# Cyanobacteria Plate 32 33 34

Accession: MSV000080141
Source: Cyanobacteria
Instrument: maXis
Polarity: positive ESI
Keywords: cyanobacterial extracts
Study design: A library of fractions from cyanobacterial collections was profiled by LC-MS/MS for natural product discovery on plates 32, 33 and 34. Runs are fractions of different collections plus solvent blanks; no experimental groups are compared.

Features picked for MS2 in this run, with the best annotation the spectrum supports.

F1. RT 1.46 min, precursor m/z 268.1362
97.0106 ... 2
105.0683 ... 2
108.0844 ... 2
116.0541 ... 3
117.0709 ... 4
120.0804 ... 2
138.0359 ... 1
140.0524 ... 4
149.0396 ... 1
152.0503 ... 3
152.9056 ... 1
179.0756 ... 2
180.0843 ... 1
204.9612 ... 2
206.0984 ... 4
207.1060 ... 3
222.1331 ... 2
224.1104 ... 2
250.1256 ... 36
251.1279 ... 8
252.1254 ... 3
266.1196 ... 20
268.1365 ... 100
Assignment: Ion C14H22NO2S+, likely [M+H]+ of C14H21NO2S; structure open. Likely class: Azoles.
Peak assignments: 97.0106 C5H5S+; 120.0804 C8H10N+; 140.0524 C7H10NS+; 206.0984 C12H16NS+; 224.1104 C12H18NOS+; 250.1256 C14H20NOS+; 268.1365 C14H22NO2S+ precursor

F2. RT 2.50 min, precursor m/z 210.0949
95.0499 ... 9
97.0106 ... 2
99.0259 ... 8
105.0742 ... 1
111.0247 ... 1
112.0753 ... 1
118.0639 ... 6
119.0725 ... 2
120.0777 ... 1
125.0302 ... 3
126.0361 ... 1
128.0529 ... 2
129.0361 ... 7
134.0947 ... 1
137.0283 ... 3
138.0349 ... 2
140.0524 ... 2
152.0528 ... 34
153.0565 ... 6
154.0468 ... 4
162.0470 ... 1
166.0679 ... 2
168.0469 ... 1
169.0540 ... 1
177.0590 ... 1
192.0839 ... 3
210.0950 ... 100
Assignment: Ion C11H16NOS+, likely [M+H]+ of C11H15NOS; structure open.
Peak assignments: 95.0499 C6H7O+; 97.0106 C5H5S+; 99.0259 C5H7S+; 112.0753 C6H10NO+; 128.0529 C6H10NS+; 129.0361 C6H9OS+; 140.0524 C7H10NS+; 192.0839 C11H14NS+; 210.0950 C11H16NOS+ precursor

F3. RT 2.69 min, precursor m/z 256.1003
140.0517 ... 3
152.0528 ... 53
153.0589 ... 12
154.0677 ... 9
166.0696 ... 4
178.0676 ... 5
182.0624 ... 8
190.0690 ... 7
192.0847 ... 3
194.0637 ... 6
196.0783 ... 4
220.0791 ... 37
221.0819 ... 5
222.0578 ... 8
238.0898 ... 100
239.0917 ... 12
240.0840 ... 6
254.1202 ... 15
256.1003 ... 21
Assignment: Ion formula C12H18NO3S+; adduct and structure open.
Peak assignments: 154.0677 C8H12NS+; 178.0676 C10H12NS+; 182.0624 C9H12NOS+; 190.0690 C11H12NS+; 194.0637 C10H12NOS+; 220.0791 C12H14NOS+; 222.0578 C11H12NO2S+; 238.0898 C12H16NO2S+; 256.1003 C12H18NO3S+ precursor
